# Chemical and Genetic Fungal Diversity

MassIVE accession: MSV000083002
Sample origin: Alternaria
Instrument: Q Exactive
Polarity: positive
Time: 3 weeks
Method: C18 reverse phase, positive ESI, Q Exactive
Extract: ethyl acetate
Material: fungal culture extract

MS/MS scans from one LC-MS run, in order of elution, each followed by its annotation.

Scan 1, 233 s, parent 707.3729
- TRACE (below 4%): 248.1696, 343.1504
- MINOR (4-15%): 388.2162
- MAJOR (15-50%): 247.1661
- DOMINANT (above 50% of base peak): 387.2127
No annotation.

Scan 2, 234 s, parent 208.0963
- MINOR (4-15%): 59.0492 [C3H7O+], 134.0960 [C9H12N+ loss of C2H2O3]
- MAJOR (15-50%): 55.0544 [C4H7+], 80.0492 [C5H6N+], 83.0489 [C5H7O+], 120.0804 [C8H10N+ loss of C3H4O3], 122.0597 [C7H8NO+ loss of C4H6O2], 148.0752 [C9H10NO+ loss of C2H4O2], 150.0909 [C9H12NO+ loss of C2H2O2], 162.0908 [C10H12NO+ loss of CH2O2], 208.0963 [C11H14NO3+ precursor]
- DOMINANT (above 50% of base peak): 101.0595 [C5H9O2+], 108.0441 [C6H6NO+], 180.1013 [C10H14NO2+ loss of CO]
Composition C11H14NO3+; not identified further.
Structure candidates, most likely first: 5-[2-formyl-5-(hydroxymethyl)pyrrol-1-yl]pentanoic acid, O=Cc1ccc(CO)n1CCCCC(=O)O as [M+H-H2O]+ (in silico) (6%); CC(C)C1C(=O)OCc2ccc(C=O)n21 as [M+H]+ (6%); CC(CC(=O)O)Cn1c(C=O)ccc1CO as [M+H-H2O]+ (in silico) (3%); other (85%)

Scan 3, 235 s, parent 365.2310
- MAJOR (15-50%): 95.0489 [C6H7O+], 109.1009 [C8H13+], 119.0852 [C9H11+], 121.1008, 123.0437 [C7H7O2+], 141.0542 [C7H9O3+], 145.1008 [C11H13+], 147.1165 [C11H15+], 187.1477 [C14H19+], 221.1164 [C13H17O3+], 311.1997 [C21H27O2+ loss of 3 H2O], 347.2204 [C21H31O4+ loss of H2O]
- DOMINANT (above 50% of base peak): 189.1633 [C14H21+], 329.2101 [C21H29O3+ loss of 2 H2O]
Composition C21H33O5+; not identified further.

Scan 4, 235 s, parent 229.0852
- TRACE (below 4%): 141.0694 [C11H9+ loss of C3H4O3], 169.0642 [C12H9O+ loss of C2H4O2], 173.0956 [C12H13O+ loss of C2O2], 183.0800 [C13H11O+ loss of CH2O2], 186.0670, 187.0744 [C12H11O2+ loss of C2H2O], 197.0592 [C13H9O2+ loss of CH4O], 198.0669 [C13H10O2+•], 202.0937, 212.0785, 214.0618 [C13H10O3+•]
- MINOR (4-15%): 211.0747 [C14H11O2+ loss of H2O]
- MAJOR (15-50%): 201.0904 [C13H13O2+ loss of CO]
- DOMINANT (above 50% of base peak): 229.0851 [C14H13O3+ precursor]
Composition C14H13O3+; not identified further.

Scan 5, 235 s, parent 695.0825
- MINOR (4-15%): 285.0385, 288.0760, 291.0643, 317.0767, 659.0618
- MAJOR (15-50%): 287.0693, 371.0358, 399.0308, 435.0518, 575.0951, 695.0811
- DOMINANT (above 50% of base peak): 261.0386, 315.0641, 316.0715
No confident match or formula.

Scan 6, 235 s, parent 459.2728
- MINOR (4-15%): 85.0646 [C5H9O+], 121.0645 [C8H9O+], 123.0801 [C8H11O+], 257.0800 [C15H13O4+], 309.1839 [C21H25O2+], 335.1995, 387.2309 [C27H31O2+ loss of H8O4], 442.2659
- MAJOR (15-50%): 327.1945 [C21H27O3+], 405.2411 [C27H33O3+ loss of 3 H2O], 424.2552, 459.2746 [C27H39O6+ precursor]
- DOMINANT (above 50% of base peak): 423.2518 [C27H35O4+ loss of 2 H2O], 441.2621 [C27H37O5+ loss of H2O]
Composition C27H39O6+; not identified further. Likely class: Steroids and steroid derivatives.

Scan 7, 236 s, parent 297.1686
- MINOR (4-15%): 123.0438 [C7H7O2+], 137.0958 [C9H13O+], 153.0543 [C8H9O3+], 173.0957, 237.1480 [C14H21O3+ loss of C2H4O2]
- MAJOR (15-50%): 57.0336 [C3H5O+], 139.0387 [C7H7O3+], 191.1062 [C12H15O2+], 201.1270 [C14H17O+ loss of C2H8O4], 229.1217 [C15H17O2+ loss of CH8O3], 279.1584 [C16H23O4+ loss of H2O], 297.1685 [C16H25O5+ precursor]
- DOMINANT (above 50% of base peak): 175.0749, 247.1322 [C15H19O3+ loss of CH6O2]
Composition C16H25O5+; not identified further.

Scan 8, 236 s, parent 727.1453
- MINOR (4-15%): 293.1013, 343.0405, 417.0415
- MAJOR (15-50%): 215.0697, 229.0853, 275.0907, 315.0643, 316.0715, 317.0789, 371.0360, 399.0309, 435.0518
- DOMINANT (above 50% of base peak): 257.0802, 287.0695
No confident match or formula.

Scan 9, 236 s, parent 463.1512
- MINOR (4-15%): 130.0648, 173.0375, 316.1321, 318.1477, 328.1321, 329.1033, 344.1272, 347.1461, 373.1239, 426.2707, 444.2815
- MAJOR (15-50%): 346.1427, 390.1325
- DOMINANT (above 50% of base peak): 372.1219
No confident match or formula.

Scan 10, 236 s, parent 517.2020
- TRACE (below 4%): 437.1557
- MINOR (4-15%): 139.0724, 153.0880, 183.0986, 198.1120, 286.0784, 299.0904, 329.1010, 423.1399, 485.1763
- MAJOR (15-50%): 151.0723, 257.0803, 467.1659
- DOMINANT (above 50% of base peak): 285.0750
No confident match or formula.

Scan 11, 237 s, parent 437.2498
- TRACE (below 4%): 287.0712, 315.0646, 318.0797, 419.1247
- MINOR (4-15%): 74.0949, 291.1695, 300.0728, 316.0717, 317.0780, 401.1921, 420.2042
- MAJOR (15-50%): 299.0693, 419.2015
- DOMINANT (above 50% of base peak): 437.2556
Not annotated.

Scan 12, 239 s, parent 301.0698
- MINOR (4-15%): 123.0437 [C7H7O2+], 161.0956, 227.0705 [C14H11O3+ loss of C2H2O3], 255.1370, 256.0616, 259.0612, 274.0778, 283.1314
- MAJOR (15-50%): 245.0801 [C14H13O4+ loss of C2O2], 255.0648 [C15H11O4+ loss of CH2O2], 283.0591 [C16H11O5+ loss of H2O]
- DOMINANT (above 50% of base peak): 273.0750 [C15H13O5+ loss of CO], 284.0545, 301.0695 [C16H13O6+ precursor]
Composition C16H13O6+; not identified further.

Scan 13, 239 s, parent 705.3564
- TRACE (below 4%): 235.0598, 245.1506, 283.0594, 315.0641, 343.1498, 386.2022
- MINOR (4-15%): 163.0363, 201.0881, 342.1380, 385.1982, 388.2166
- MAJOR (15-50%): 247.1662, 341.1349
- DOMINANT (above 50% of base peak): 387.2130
Unassigned.

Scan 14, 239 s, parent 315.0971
- TRACE (below 4%): 58.0653, 186.0782, 198.1119, 235.0594, 255.0649, 255.1120, 271.0962
- MINOR (4-15%): 287.0693, 298.0893
- MAJOR (15-50%): 315.0964 [C16H15N2O5+ precursor]
- DOMINANT (above 50% of base peak): 297.0862 [C16H13N2O4+ loss of H2O]
Ion formula probably C16H15N2O5+.

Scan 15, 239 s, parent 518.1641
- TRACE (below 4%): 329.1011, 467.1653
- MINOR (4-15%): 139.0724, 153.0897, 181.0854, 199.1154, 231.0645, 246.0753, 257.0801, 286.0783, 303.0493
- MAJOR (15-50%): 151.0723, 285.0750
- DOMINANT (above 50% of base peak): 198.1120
Not annotated.

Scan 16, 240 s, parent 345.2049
- MINOR (4-15%): 177.0903 [C11H13O2+], 229.1582 [C16H21O+]
- MAJOR (15-50%): 95.0489 [C6H7O+], 105.0697 [C8H9+], 119.0853 [C9H11+], 123.0437 [C7H7O2+], 141.0543 [C7H9O3+], 145.1008 [C11H13+], 159.1164 [C12H15+], 187.1477 [C14H19+], 201.1633 [C15H21+], 327.1946 [C21H27O3+ loss of H2O], 345.2048 [C21H29O4+ precursor]
- DOMINANT (above 50% of base peak): 147.1164 [C11H15+]
Composition C21H29O4+; not identified further.

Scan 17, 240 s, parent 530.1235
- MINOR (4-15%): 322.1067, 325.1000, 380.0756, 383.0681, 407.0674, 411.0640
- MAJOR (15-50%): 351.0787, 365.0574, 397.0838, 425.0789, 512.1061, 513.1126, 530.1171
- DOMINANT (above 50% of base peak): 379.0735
No annotation.

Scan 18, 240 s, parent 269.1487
- MINOR (4-15%): 84.0806 [C5H10N+], 86.0962 [C5H12N+], 98.0962 [C6H12N+], 132.1016 [C6H14NO2+], 138.0183 [C6H4NO3+], 167.1540 [C10H19N2+], 213.0544, 223.1079 [C11H15N2O3+ loss of C2H6O], 242.1574
- MAJOR (15-50%): 96.0805 [C6H10N+], 223.1435 [C12H19N2O2+ loss of CH2O2], 269.1493 [C13H21N2O4+ precursor]
- DOMINANT (above 50% of base peak): 195.1488 [C11H19N2O+ loss of C2H2O3], 241.1540 [C12H21N2O3+ loss of CO]
Likely formula C13H20N2O4 ([M+H]+, ion C13H21N2O4+).
Structure candidates for C13H20N2O4 [M+H]+, most likely first: Gramipiperazine B, CCC(C)C1NC(=O)C2CCCC(C(=O)O)N2C1=O (25%); CC(C)CC1NC(=O)C2CCCC(C(=O)O)N2C1=O (in silico) (3%); other (72%)

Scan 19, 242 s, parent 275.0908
- TRACE (below 4%): 169.0643, 197.0593, 215.0695
- MINOR (4-15%): 69.0334 [C4H5O+], 198.0670, 201.0905 [C13H13O2+ loss of C2H2O3], 211.0748 [C14H11O2+ loss of CH2O2 + H2O], 213.0904 [C14H13O2+ loss of CH2O3], 231.1008 [C14H15O3+ loss of CO2], 258.0836
- MAJOR (15-50%): 229.0853 [C14H13O3+ loss of CH2O2], 239.0695 [C15H11O3+ loss of 2 H2O], 275.0904 [C15H15O5+ precursor]
- DOMINANT (above 50% of base peak): 257.0801 [C15H13O4+ loss of H2O]
Composition C15H15O5+; not identified further.

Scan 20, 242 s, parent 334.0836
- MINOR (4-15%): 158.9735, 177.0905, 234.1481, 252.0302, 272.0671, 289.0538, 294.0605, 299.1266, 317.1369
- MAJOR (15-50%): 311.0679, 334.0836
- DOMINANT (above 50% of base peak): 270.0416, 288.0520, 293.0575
Unassigned.

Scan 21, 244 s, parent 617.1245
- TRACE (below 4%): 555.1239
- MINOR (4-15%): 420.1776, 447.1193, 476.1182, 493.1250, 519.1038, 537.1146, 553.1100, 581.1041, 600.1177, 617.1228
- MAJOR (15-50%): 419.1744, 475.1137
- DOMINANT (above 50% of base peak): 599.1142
No annotation.

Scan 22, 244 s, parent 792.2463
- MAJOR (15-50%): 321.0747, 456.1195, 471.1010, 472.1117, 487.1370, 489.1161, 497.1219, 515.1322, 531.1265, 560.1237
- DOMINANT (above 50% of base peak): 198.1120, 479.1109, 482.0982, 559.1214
Unknown.

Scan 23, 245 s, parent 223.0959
- TRACE (below 4%): 141.0547, 145.0645, 159.0799, 174.0670, 181.0854, 187.0750
- MINOR (4-15%): 149.0229 [C8H5O3+ loss of C4H10O], 177.0905 [C11H13O2+ loss of CH2O2], 190.0620 [C11H10O3+•], 206.0888
- MAJOR (15-50%): 223.0957 [C12H15O4+ precursor]
- DOMINANT (above 50% of base peak): 205.0854 [C12H13O3+ loss of H2O]
Composition C12H15O4+; not identified further.

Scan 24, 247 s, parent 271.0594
- TRACE (below 4%): 184.0514, 187.0384 [C11H7O3+ loss of C4H4O2], 213.0530, 253.0489 [C15H9O4+ loss of H2O]
- MINOR (4-15%): 169.0643 [C12H9O+], 197.0592 [C13H9O2+ loss of C2H2O3], 200.0462 [C12H8O3+•], 212.0462 [C13H8O3+•], 225.0540 [C14H9O3+ loss of CH2O2], 227.0695 [C14H11O3+ loss of CO2], 245.0801
- MAJOR (15-50%): 215.0696 [C13H11O3+ loss of C2O2], 243.0644 [C14H11O4+ loss of CO]
- DOMINANT (above 50% of base peak): 271.0593 [C15H11O5+ precursor]
Composition C15H11O5+; not identified further.

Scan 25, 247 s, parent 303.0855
- TRACE (below 4%): 213.0905 [C14H13O2+ loss of C2H2O4], 239.0693 [C15H11O3+ loss of CH2O2 + H2O], 241.0852 [C15H13O3+ loss of CH2O3], 259.0594, 259.0959
- MINOR (4-15%): 113.0593 [C6H9O2+], 257.0440 [C14H9O5+ loss of C2H6O], 257.0802 [C15H13O4+ loss of CH2O2], 275.0339, 286.0782
- MAJOR (15-50%): 229.0853 [C14H13O3+ loss of C2H2O3], 231.0645 [C13H11O4+ loss of C3H4O2]
- DOMINANT (above 50% of base peak): 285.0749 [C16H13O5+ loss of H2O], 303.0853 [C16H15O6+ precursor]
Likely formula C16H14O6 ([M+H]+, ion C16H15O6+).

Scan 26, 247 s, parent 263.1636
- MINOR (4-15%): 81.0697 [C6H9+], 105.0696 [C8H9+], 125.0594 [C7H9O2+], 133.1008 [C10H13+], 175.1113 [C12H15O+ loss of C4H8O2], 177.0904 [C11H13O2+ loss of C5H10O], 189.0906 [C12H13O2+ loss of C4H10O], 195.1011 [C11H15O3+ loss of C5H8]
- MAJOR (15-50%): 95.0489 [C6H7O+], 147.1164 [C11H15+], 151.0750 [C9H11O2+], 203.1062 [C13H15O2+ loss of C3H8O], 245.1529 [C16H21O2+ loss of H2O]
- DOMINANT (above 50% of base peak): 263.1634 [C16H23O3+ precursor]
Composition C16H23O3+; not identified further.

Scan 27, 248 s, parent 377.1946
- MAJOR (15-50%): 95.0489 [C6H7O+], 107.0852 [C8H11+], 133.1008 [C10H13+], 141.0542 [C7H9O3+], 151.0749 [C9H11O2+], 177.0903 [C11H13O2+], 195.0647 [C10H11O4+], 341.1737 [C21H25O4+ loss of 2 H2O], 359.1448
- DOMINANT (above 50% of base peak): 95.0853 [C7H11+], 123.0437 [C7H7O2+], 161.0592 [C10H9O2+], 179.0698 [C10H11O3+], 359.1845 [C21H27O5+ loss of H2O]
Ion formula probably C21H29O6+.

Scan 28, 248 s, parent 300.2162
- MINOR (4-15%): 133.1009 [C10H13+], 139.0750 [C8H11O2+], 145.1008 [C11H13+], 248.1721, 265.1793 [C16H25O3+ loss of H2O + NH3]
- MAJOR (15-50%): 159.1164 [C12H15+], 161.0956 [C11H13O+], 167.1062 [C10H15O2+], 179.1062, 187.1477 [C14H19+], 201.1633 [C15H21+ loss of CH9NO4], 205.1219 [C13H17O2+ loss of C3H13NO2]
- DOMINANT (above 50% of base peak): 247.1686 [C16H23O2+ loss of 2 H2O + NH3], 272.0911
Likely formula C16H26O4 ([M+NH4]+, ion C16H30NO4+).
Structure candidates for C16H26O4 [M+NH4]+, most likely first: CC12CCC3C(C)(C)C(O)CC(O)C3(C)C1CC(=O)O2 (11%); CC12CC(O)C3C(C)(C)C(O)CCC3(C)C1CC(=O)O2 (6%); other (83%)

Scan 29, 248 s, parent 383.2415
- MAJOR (15-50%): 69.0698 [C5H9+], 95.0489 [C6H7O+], 95.0853 [C7H11+], 107.0852 [C8H11+], 109.1009 [C8H13+], 121.1008, 123.0437 [C7H7O2+], 193.0855 [C11H13O3+], 211.0958 [C11H15O4+], 329.2100 [C21H29O3+ loss of 3 H2O]
- DOMINANT (above 50% of base peak): 141.0542 [C7H9O3+], 149.1321 [C11H17+], 169.0491 [C8H9O4+], 175.0749 [C11H11O2+]
Composition C21H35O6+; not identified further.

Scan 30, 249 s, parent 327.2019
- MINOR (4-15%): 86.0961 [C5H12N+], 129.0654 [C5H9N2O2+], 187.1476, 196.1439 [C10H18N3O+], 210.1595 [C11H20N3O+], 242.1492 [C11H20N3O3+ loss of C4H7NO], 270.1804 [C13H24N3O3+ loss of C2H3NO]
- MAJOR (15-50%): 171.1486 [C9H19N2O+], 199.1436 [C10H19N2O2+], 224.1386 [C11H18N3O2+], 238.1542 [C12H20N3O2+ loss of C3H7NO2], 327.1998 [C15H27N4O4+ precursor]
- DOMINANT (above 50% of base peak): 58.0652 [C3H8N+], 214.1180 [C9H16N3O3+]
Likely formula C15H26N4O4 ([M+H]+, ion C15H27N4O4+).
